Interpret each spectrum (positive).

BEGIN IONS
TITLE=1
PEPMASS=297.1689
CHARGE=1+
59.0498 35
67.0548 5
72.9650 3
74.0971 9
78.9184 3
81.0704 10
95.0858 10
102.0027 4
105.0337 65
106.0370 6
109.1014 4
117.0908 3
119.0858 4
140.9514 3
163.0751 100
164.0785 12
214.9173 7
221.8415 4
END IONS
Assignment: C16H25O5+; most likely C16H24O5 as [M+H]+. No structure assigned. Class: Benzene and substituted derivatives. Confidence 0.92. Elutes at 4.2 min.
Possible structures for C16H24O5 [M+H]+ (probability): CC(CO)OCC(C)OCC(C)OC(=O)c1ccccc1: 0.30 | 2-[2-(2-hydroxypropoxy)propoxy]propyl benzoate, CC(O)COC(C)COC(C)COC(=O)c1ccccc1: 0.07 | something else: 0.63
Peaks: m/z 163.0751 C10H11O2+ | m/z 109.1014 C8H13+ | m/z 105.0337 C7H5O+ | m/z 95.0858 C7H11+ | m/z 81.0704 C6H9+ | m/z 67.0548 C5H7+ | m/z 59.0498 C3H7O+

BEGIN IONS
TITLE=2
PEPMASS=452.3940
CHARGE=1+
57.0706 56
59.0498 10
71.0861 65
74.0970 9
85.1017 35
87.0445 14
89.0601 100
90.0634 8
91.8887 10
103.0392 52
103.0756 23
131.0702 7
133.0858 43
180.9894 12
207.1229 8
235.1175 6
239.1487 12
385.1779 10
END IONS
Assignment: C24H54NO6+; most likely C24H50O6 as [M+NH4]+. No structure assigned. Confidence 0.90. Elutes at 6.2 min.
Possible structures for C24H50O6 [M+NH4]+ (probability): CCCCCCCCCCCCCCOCCOCCOCCOCCOCCO: 0.49 | something else: 0.51
Peaks: m/z 239.1487 C10H23O6+ | m/z 207.1229 C9H19O5+ | m/z 131.0702 C6H11O3+ | m/z 103.0756 C5H11O2+ | m/z 103.0392 C4H7O3+ | m/z 87.0445 C4H7O2+ | m/z 85.1017 C6H13+ | m/z 71.0861 C5H11+ | m/z 59.0498 C3H7O+ | m/z 57.0706 C4H9+

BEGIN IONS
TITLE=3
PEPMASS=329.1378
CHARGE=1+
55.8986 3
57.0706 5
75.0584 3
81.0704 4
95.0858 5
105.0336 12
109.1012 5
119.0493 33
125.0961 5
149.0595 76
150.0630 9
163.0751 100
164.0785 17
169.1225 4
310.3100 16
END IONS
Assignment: Composition C19H21O5+; not identified further. Class: Benzene and substituted derivatives. Confidence 1.00. Elutes at 5.3 min.
Peaks: m/z 163.0751 C10H11O2+ | m/z 149.0595 C9H9O2+ | m/z 125.0961 C8H13O+ | m/z 119.0493 C8H7O+ | m/z 109.1012 C8H13+ | m/z 105.0336 C7H5O+ | m/z 95.0858 C7H11+ | m/z 57.0706 C4H9+

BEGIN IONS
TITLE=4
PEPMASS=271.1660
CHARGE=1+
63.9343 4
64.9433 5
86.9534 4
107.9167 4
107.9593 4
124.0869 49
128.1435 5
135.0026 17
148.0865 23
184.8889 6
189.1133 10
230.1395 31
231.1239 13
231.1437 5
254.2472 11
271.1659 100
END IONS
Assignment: Composition C14H19N6+; not identified further. Another ion of the same compound would help confirm this. Confidence 0.98. Elutes at 8.2 min.
Peaks: m/z 271.1659 C14H19N6+ precursor | m/z 230.1395 C12H16N5+ | m/z 189.1133 C10H13N4+ | m/z 148.0865 C8H10N3+ | m/z 124.0869 C6H10N3+

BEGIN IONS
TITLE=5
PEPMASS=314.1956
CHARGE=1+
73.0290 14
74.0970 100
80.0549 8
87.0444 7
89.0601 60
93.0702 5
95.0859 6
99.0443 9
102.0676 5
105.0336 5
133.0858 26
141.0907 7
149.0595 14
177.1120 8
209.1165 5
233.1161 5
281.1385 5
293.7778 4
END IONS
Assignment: Composition C16H28NO5+; not identified further. Confidence 0.93. Elutes at 2.8 min.
Peaks: m/z 209.1165 C12H17O3+ | m/z 177.1120 C8H17O4+ | m/z 149.0595 C9H9O2+ | m/z 141.0907 C8H13O2+ | m/z 133.0858 C6H13O3+ | m/z 105.0336 C7H5O+ | m/z 99.0443 C5H7O2+ | m/z 95.0859 C7H11+ | m/z 93.0702 C7H9+ | m/z 89.0601 C4H9O2+ | m/z 87.0444 C4H7O2+ | m/z 73.0290 C3H5O2+

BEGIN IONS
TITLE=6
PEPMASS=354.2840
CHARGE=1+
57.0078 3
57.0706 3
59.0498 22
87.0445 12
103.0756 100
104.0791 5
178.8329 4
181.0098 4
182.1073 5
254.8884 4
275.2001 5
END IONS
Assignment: C17H40NO6+; most likely C17H36O6 as [M+NH4]+. No structure assigned. Class: Organooxygen compounds. Confidence 0.92. Elutes at 5.0 min.
Possible structures for C17H36O6 [M+NH4]+ (probability): CCCCOCCOCCOCOCCOCCOCCCC: 0.42 | something else: 0.58
Peaks: m/z 103.0756 C5H11O2+ | m/z 87.0445 C4H7O2+ | m/z 59.0498 C3H7O+

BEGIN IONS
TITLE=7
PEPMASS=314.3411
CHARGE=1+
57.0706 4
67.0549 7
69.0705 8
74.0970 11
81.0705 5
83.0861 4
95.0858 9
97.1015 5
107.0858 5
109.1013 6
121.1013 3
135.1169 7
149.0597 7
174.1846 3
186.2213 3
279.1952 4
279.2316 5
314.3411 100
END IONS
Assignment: Composition C20H44NO+; not identified further. Confidence 0.94. Elutes at 4.4 min.
Peaks: m/z 314.3411 C20H44NO+ precursor | m/z 186.2213 C12H28N+ | m/z 174.1846 C10H24NO+ | m/z 109.1013 C8H13+ | m/z 97.1015 C7H13+ | m/z 95.0858 C7H11+ | m/z 83.0861 C6H11+ | m/z 81.0705 C6H9+ | m/z 74.0970 C4H12N+ | m/z 69.0705 C5H9+ | m/z 67.0549 C5H7+ | m/z 57.0706 C4H9+

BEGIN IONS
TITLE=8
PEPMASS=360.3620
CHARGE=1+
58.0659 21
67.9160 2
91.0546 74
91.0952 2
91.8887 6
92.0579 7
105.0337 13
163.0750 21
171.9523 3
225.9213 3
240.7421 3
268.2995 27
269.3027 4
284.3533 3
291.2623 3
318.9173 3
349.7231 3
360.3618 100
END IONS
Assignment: Cetalkonium, CCCCCCCCCCCCCCCC[N+](C)(C)Cc1ccccc1 or a close isomer (C25H46N, [M]+). Class: Benzene and substituted derivatives. Confidence 0.98. Elutes at 6.0 min.
Possible structures for C25H46N [M]+ (probability): Cetalkonium, CCCCCCCCCCCCCCCC[N+](C)(C)Cc1ccccc1: 0.98 | something else: 0.02
Peaks: m/z 360.3618 C25H46N+ precursor | m/z 268.2995 C18H38N+ | m/z 91.0546 C7H7+ | m/z 58.0659 C3H8N+

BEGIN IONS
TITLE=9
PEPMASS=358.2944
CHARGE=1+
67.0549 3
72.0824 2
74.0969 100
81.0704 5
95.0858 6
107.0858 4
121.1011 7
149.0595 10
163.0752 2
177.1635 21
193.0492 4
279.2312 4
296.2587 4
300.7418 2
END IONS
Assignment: Composition C20H40NO4+; not identified further. Confidence 0.94. Elutes at 4.3 min.
Peaks: m/z 279.2312 C18H31O2+ | m/z 177.1635 C13H21+ | m/z 149.0595 C9H9O2+ | m/z 121.1011 C9H13+ | m/z 95.0858 C7H11+ | m/z 81.0704 C6H9+ | m/z 74.0969 C4H12N+

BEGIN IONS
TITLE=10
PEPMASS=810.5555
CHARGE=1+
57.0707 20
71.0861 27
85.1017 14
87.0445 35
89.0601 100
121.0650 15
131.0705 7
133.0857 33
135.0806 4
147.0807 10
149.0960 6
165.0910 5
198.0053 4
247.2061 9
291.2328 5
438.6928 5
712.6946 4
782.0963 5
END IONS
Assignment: C41H80NO14+; most likely C41H76O14 as [M+NH4]+. No structure assigned. Class: Phenol ethers. Confidence 0.92. Elutes at 5.7 min.
Possible structures for C41H76O14 [M+NH4]+ (probability): CCCCCCCCCc1ccc(OCCOCCOCCOCCOCCOCCOCCOCCOCCOCCOCCOCCOCCO)cc1: 0.46 | CCCCCCC(C)(C)c1ccc(OCCOCCOCCOCCOCCOCCOCCOCCOCCOCCOCCOCCOCCO)cc1: 0.07 | CCC(C)CCC(CC)c1ccc(OCCOCCOCCOCCOCCOCCOCCOCCOCCOCCOCCOCCOCCO)cc1: 0.05 | CCCCCC(C)(CC)c1ccc(OCCOCCOCCOCCOCCOCCOCCOCCOCCOCCOCCOCCOCCO)cc1: 0.04 | something else: 0.38
Peaks: m/z 291.2328 C19H31O2+ | m/z 247.2061 C17H27O+ | m/z 165.0910 C10H13O2+ | m/z 149.0960 C10H13O+ | m/z 147.0807 C10H11O+ | m/z 135.0806 C9H11O+ | m/z 133.0857 C6H13O3+ | m/z 131.0705 C6H11O3+ | m/z 121.0650 C8H9O+ | m/z 89.0601 C4H9O2+ | m/z 87.0445 C4H7O2+ | m/z 85.1017 C6H13+ | m/z 71.0861 C5H11+ | m/z 57.0707 C4H9+

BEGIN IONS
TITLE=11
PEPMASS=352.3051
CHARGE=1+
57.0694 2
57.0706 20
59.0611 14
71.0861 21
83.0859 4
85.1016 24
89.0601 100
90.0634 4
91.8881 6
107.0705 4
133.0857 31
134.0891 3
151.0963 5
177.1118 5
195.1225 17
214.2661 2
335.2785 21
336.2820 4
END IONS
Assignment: C18H42NO5+; most likely C18H38O5 as [M+NH4]+. No structure assigned. Class: Organooxygen compounds. Confidence 0.94. Elutes at 5.4 min.
Possible structures for C18H38O5 [M+NH4]+ (probability): 2-[2-[2-(2-decoxyethoxy)ethoxy]ethoxy]ethanol, CCCCCCCCCCOCCOCCOCCOCCO: 0.37 | 2-[2-[2-[2-(8-methylnonoxy)ethoxy]ethoxy]ethoxy]ethanol, CC(C)CCCCCCCOCCOCCOCCOCCO: 0.05 | something else: 0.58
Peaks: m/z 335.2785 C18H39O5+ | m/z 195.1225 C8H19O5+ | m/z 151.0963 C6H15O4+ | m/z 107.0705 C4H11O3+ | m/z 85.1016 C6H13+ | m/z 83.0859 C6H11+ | m/z 71.0861 C5H11+ | m/z 57.0706 C4H9+

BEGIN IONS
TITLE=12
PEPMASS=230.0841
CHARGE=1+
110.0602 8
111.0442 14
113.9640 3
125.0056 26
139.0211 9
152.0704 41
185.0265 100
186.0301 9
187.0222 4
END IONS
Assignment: Tentative composition C10H16NO3S+. Confidence 0.55. Elutes at 0.6 min.
Possible structures for C10H15NO3S [M+H]+ (probability): CN(C)Cc1ccc(CSCC(=O)O)o1: 0.32 | something else: 0.68
Peaks: m/z 185.0265 C8H9O3S+ | m/z 152.0704 C8H10NO2+ | m/z 139.0211 C7H7OS+ | m/z 125.0056 C6H5OS+ | m/z 111.0442 C6H7O2+ | m/z 110.0602 C6H8NO+

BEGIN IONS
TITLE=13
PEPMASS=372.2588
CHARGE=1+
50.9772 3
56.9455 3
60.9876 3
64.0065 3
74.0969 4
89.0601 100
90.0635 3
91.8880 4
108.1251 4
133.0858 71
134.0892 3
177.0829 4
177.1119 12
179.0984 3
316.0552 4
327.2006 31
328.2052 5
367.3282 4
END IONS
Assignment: C16H38NO8+; most likely C16H34O8 as [M+NH4]+. No structure assigned. Class: Organooxygen compounds. Confidence 0.96. Elutes at 2.2 min.
Possible structures for C16H34O8 [M+NH4]+ (probability): CCOCCOCCOCCOCCOCCOCCOCCO: 0.30 | something else: 0.70
Peaks: m/z 177.1119 C8H17O4+ | m/z 133.0858 C6H13O3+ | m/z 89.0601 C4H9O2+

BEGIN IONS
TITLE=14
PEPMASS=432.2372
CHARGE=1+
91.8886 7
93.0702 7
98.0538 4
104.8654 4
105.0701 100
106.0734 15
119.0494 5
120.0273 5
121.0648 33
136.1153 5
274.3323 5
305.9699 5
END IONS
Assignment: C24H34NO6+; most likely C24H30O6 as [M+NH4]+. No structure assigned. Confidence 0.95. Elutes at 4.4 min.
Peaks: m/z 121.0648 C8H9O+ | m/z 119.0494 C8H7O+ | m/z 105.0701 C8H9+ | m/z 93.0702 C7H9+

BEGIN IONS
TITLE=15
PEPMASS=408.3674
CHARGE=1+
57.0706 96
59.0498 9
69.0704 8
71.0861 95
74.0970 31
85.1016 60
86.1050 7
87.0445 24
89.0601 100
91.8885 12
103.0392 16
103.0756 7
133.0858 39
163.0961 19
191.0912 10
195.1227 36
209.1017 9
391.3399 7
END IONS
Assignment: Composition C22H50NO5+; not identified further. Class: Organooxygen compounds. Confidence 0.98. Elutes at 6.2 min.
Peaks: m/z 195.1227 C8H19O5+ | m/z 163.0961 C7H15O4+ | m/z 103.0756 C5H11O2+ | m/z 103.0392 C4H7O3+ | m/z 87.0445 C4H7O2+ | m/z 85.1016 C6H13+ | m/z 71.0861 C5H11+ | m/z 69.0704 C5H9+ | m/z 59.0498 C3H7O+ | m/z 57.0706 C4H9+

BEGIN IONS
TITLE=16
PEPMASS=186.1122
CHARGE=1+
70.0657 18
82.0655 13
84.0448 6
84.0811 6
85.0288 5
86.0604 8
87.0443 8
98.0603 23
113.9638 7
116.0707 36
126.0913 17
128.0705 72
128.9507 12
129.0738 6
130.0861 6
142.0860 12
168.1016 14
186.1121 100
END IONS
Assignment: Composition C9H16NO3+; not identified further. Confidence 0.99. Elutes at 0.3 min.
Peaks: m/z 186.1121 C9H16NO3+ precursor | m/z 168.1016 C9H14NO2+ | m/z 142.0860 C7H12NO2+ | m/z 130.0861 C6H12NO2+ | m/z 128.0705 C6H10NO2+ | m/z 126.0913 C7H12NO+ | m/z 116.0707 C5H10NO2+ | m/z 98.0603 C5H8NO+ | m/z 87.0443 C4H7O2+ | m/z 86.0604 C4H8NO+ | m/z 85.0288 C4H5O2+ | m/z 84.0811 C5H10N+ | m/z 84.0448 C4H6NO+ | m/z 82.0655 C5H8N+ | m/z 70.0657 C4H8N+

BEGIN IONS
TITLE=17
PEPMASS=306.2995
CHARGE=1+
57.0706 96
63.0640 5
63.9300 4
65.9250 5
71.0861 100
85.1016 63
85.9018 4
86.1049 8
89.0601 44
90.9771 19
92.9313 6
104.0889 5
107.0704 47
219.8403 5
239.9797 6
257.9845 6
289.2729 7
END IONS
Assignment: C17H40NO3+; most likely C17H36O3 as [M+NH4]+. No structure assigned. Class: Organooxygen compounds. Confidence 0.95. Elutes at 6.1 min.
Possible structures for C17H36O3 [M+NH4]+ (probability): 2-(2-tridecoxyethoxy)ethanol, CCCCCCCCCCCCCOCCOCCO: 0.16 | something else: 0.84
Peaks: m/z 107.0704 C4H11O3+ | m/z 85.1016 C6H13+ | m/z 71.0861 C5H11+ | m/z 57.0706 C4H9+

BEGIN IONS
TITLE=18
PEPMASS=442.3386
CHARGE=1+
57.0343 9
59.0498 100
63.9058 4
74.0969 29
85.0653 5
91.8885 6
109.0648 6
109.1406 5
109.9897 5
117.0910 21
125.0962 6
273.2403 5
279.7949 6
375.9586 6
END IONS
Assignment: Composition C21H48NO8+; not identified further. Class: Organooxygen compounds. Confidence 0.93. Elutes at 3.7 min.
Peaks: m/z 125.0962 C8H13O+ | m/z 117.0910 C6H13O2+ | m/z 109.0648 C7H9O+ | m/z 85.0653 C5H9O+ | m/z 59.0498 C3H7O+ | m/z 57.0343 C3H5O+

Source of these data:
Organism or sample type: Homo sapiens
Acquired on: Q Exactive
Study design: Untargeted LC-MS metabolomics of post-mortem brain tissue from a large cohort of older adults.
This injection: material: brain tissue
Study: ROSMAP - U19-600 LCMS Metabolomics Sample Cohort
Keywords: brain
Repository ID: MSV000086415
